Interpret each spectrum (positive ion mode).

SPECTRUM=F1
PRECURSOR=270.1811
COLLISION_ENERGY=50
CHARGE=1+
69.014 <0.377>
84.081 <0.801> "C5H10N+ (loss of C8H14N2O3)"
86.096 <0.715> "C5H12N+ (loss of C8H12N2O3)"
98.060 <0.289> "C5H8NO+ (loss of C8H16N2O2)"
112.076 <0.538> "C6H10NO+ (loss of C7H14N2O2)"
113.107 <0.365> "C6H13N2+ (loss of C7H11NO3)"
141.103 <0.590> "C7H13N2O+ (loss of C6H11NO2)"
225.159 <1.000> "C12H21N2O2+ (loss of CH3NO)"
Assignment: The ion is C13H24N3O3+. (p = 0.94). Eluted at 1113 s.

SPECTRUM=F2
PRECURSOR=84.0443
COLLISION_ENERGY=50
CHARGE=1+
56.049 <1.000> "C3H6N+ (loss of CO)"
57.900 <0.127>
72.891 <0.129>
84.044 <0.957> "C4H6NO+ precursor"
Assignment: Likely formula C4H5NO ([M+H]+, ion C4H6NO+). (p = 0.91). Eluted at 1113 s.

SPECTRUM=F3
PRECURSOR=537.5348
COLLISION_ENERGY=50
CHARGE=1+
62.003 <0.057> "C4N+"
76.023 <0.058>
271.900 <0.059>
281.296 <0.156>
282.279 <1.000> "C18H36NO+"
442.319 <0.066>
Assignment: The ion is C34H69N2O2+. (p = 0.95). Eluted at 1189 s.
Chance of each structure for C34H68N2O2 [M+H]+: N-[2-(hexadecanoylamino)ethyl]hexadecanamide, CCCCCCCCCCCCCCCC(=O)NCCNC(=O)CCCCCCCCCCCCCCC: 46%; 2-hexyl-N-[2-(2-hexyldecanoylamino)ethyl]decanamide, CCCCCCCCC(CCCCCC)C(=O)NCCNC(=O)C(CCCCCC)CCCCCCCC: 6%; something else: 48%

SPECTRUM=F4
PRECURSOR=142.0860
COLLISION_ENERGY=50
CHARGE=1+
65.013 <0.092>
70.065 <1.000> "C4H8N+ (loss of C3H4O2)"
85.985 <0.095>
96.081 <0.396> "C6H10N+ (loss of CH2O2)"
114.092 <0.123> "C6H12NO+ (loss of CO)"
142.086 <0.533> "C7H12NO2+ precursor"
Assignment: The ion is C7H12NO2+. (p = 1.00). Eluted at 1185 s.
Chance of each structure for C7H11NO2 [M+H]+: CC1OC(=O)C2CCCN12: 18%; something else: 82%

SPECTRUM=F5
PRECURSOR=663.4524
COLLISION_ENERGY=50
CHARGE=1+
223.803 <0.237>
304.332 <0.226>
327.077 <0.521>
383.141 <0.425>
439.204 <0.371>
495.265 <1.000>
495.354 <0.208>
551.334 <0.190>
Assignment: Unknown. Eluted at 1192 s.

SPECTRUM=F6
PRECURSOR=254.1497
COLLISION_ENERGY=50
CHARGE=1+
70.065 <0.863> "C4H8N+ (loss of C8H12N2O3)"
112.075 <0.378> "C6H10NO+ (loss of C6H10N2O2)"
125.071 <0.862> "C6H9N2O+ (loss of C6H11NO2)"
167.118 <0.363> "C9H15N2O+ (loss of C3H5NO2)"
195.113 <1.000> "C10H15N2O2+ (loss of C2H5NO)"
209.128 <0.856> "C11H17N2O2+ (loss of CH3NO)"
Assignment: The ion is C12H20N3O3+. Likely class: Carboxylic acids and derivatives. (p = 0.92). Eluted at 1125 s.

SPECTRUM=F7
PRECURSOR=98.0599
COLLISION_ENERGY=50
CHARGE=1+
70.029 <0.169> "C3H4NO+ (loss of C2H4)"
70.065 <1.000> "C4H8N+ (loss of CO)"
73.954 <0.135>
98.060 <0.243> "C5H8NO+ precursor"
Assignment: The ion is C5H8NO+. (p = 0.99). Eluted at 1159 s.
Chance of each structure: 1-prop-2-enylaziridin-2-one, C=CCN1CC1=O as [M+H]+: 10%; Proline, O=C(O)C1CCCN1 as [M+H-H2O]+: 4%; something else: 86%

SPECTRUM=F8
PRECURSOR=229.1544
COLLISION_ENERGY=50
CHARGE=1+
70.065 <1.000> "C4H8N+ (loss of C7H13NO3)"
Assignment: The ion is C11H21N2O3+. (p = 0.95). Eluted at 1194 s.
Chance of each structure for C11H20N2O3 [M+H]+: Pro-ile, CCC(C)C(NC(=O)C1CCCN1)C(=O)O: 14%; something else: 86%

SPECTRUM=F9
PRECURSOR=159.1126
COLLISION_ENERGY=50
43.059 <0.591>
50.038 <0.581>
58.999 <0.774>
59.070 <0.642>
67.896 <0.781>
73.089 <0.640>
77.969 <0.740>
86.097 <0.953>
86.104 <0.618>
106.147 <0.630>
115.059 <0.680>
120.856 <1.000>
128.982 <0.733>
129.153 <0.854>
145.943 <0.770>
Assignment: Not annotated. Eluted at 1108 s.

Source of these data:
Organism: Escherichia coli
Acquired on: Thermo Orbitrap Exploris 240
Sample: dose: 4x MIC; strain: clinical isolate; material: culture supernatant; time: 4 h
Dataset: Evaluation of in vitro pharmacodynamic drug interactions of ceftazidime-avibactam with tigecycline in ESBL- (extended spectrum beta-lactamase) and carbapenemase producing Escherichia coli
